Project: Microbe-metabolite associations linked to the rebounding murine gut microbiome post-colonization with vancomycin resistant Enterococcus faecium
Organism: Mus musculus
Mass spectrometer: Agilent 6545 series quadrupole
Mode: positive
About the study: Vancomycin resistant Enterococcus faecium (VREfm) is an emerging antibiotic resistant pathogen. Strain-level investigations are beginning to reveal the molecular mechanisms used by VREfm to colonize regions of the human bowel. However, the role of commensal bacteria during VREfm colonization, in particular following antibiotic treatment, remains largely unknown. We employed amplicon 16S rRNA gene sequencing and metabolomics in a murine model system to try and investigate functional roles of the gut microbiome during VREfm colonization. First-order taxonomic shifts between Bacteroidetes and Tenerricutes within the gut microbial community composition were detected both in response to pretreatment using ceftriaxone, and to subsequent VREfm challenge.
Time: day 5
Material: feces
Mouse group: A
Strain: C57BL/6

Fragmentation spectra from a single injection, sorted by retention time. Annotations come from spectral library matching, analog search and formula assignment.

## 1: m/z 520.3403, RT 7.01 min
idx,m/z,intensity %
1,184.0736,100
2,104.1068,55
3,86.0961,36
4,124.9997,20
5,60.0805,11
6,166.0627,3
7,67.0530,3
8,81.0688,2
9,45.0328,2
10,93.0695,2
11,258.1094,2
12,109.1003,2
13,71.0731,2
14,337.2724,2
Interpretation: Peaks explained: 184.0736 C5H15NO4P+, 104.1068 C5H14NO+. LPC 18:2, C26H50NO7P, [M+H]+; lysophosphatidylcholine by its class-specific fragments.

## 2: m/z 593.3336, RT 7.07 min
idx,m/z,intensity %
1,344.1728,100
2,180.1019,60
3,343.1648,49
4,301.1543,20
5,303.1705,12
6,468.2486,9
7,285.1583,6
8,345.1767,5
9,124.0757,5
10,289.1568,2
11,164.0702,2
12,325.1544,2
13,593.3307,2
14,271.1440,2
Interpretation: Peaks explained: 343.1648 C19H23N2O4+, 180.1019 C10H14NO2+. C33H45N4O6+; most likely C33H44N4O6 as [M+H]+. No structure assigned. Class: Tetrapyrroles and derivatives.
Possible structures for C33H44N4O6 [M+H]+ (probability): Urobilinogen, CCC1=C(C)C(Cc2[nH]c(Cc3[nH]c(CC4NC(=O)C(C)=C4CC)c(C)c3CCC(=O)O)c(CCC(=O)O)c2C)NC1=O: 0.30; CCC=C(C)C(Cc1[nH]c(C=C2N=C(CC3NC(=O)C(C)=C3CC)C(C)=C2CCC(=O)O)c(CCC(=O)O)c1C)NC=O: 0.05; other: 0.65

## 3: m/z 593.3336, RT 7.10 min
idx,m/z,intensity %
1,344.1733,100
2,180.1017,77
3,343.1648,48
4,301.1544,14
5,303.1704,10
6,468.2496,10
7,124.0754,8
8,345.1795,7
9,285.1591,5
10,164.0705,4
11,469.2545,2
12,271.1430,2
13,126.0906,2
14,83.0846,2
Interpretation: C33H45N4O6+; most likely C33H44N4O6 as [M+H]+. No structure assigned.
Possible structures for C33H44N4O6 [M+H]+ (probability): Urobilinogen, CCC1=C(C)C(Cc2[nH]c(Cc3[nH]c(CC4NC(=O)C(C)=C4CC)c(C)c3CCC(=O)O)c(CCC(=O)O)c2C)NC1=O: 0.30; CCC=C(C)C(Cc1[nH]c(C=C2N=C(CC3NC(=O)C(C)=C3CC)C(C)=C2CCC(=O)O)c(CCC(=O)O)c1C)NC=O: 0.05; other: 0.65

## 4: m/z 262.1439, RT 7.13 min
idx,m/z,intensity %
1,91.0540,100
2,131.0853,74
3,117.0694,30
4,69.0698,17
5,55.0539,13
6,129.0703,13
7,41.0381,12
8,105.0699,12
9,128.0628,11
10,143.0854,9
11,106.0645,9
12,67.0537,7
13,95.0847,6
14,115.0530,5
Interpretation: Main product ions: 131.0853 C10H11+, 129.0703 C10H9+, 117.0694 C9H9+, 91.0540 C7H7+, 69.0698 C5H9+, 55.0539 C4H7+. Ion formula C15H20NO3+; adduct and structure open.

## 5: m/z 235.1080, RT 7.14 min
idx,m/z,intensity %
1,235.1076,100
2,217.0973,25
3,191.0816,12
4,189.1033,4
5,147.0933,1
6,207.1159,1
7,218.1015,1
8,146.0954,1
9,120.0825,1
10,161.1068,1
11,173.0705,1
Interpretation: C12H15N2O3+; most likely C12H14N2O3 as [M+H]+. No structure assigned.
Possible structures for C12H14N2O3 [M+H]+ (probability): 4-(2-hydroxyethyl)-6,7-dimethyl-1H-quinoxaline-2,3-dione, Cc1cc2[nH]c(=O)c(=O)n(CCO)c2cc1C: 0.55; other: 0.45

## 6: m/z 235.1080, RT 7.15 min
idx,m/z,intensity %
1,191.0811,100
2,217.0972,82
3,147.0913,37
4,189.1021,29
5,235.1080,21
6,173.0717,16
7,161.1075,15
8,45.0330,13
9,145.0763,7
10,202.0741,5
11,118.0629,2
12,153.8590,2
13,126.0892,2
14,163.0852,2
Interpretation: Assigned ions: 217.0972 C12H13N2O2+, 191.0811 C10H11N2O2+, 189.1021 C11H13N2O+, 161.1075 C10H13N2+, 147.0913 C9H11N2+, 45.0330 C2H5O+. C12H15N2O3+; most likely C12H14N2O3 as [M+H]+. No structure assigned.
Possible structures for C12H14N2O3 [M+H]+ (probability): 4-(2-hydroxyethyl)-6,7-dimethyl-1H-quinoxaline-2,3-dione, Cc1cc2[nH]c(=O)c(=O)n(CCO)c2cc1C: 0.51; other: 0.49

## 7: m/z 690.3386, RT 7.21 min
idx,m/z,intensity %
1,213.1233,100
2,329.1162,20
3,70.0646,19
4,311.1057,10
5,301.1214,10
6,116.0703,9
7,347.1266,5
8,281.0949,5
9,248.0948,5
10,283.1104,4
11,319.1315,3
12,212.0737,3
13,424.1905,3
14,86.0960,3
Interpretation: Fragments: 248.0948 C10H18NO4S+, 213.1233 C10H17N2O3+, 116.0703 C5H10NO2+, 70.0646 C4H8N+. Ion formula C30H52N5O11S+; adduct and structure open.

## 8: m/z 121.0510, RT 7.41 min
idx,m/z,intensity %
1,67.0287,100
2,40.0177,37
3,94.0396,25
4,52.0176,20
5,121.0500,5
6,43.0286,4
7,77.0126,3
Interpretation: Neutral losses: CHN (hydrogen cyanide) to 94.0396. C5H4N4, seen as [M+H]+. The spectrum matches Purine, c1ncc2nc[nH]c2n1 (MSI level 2).
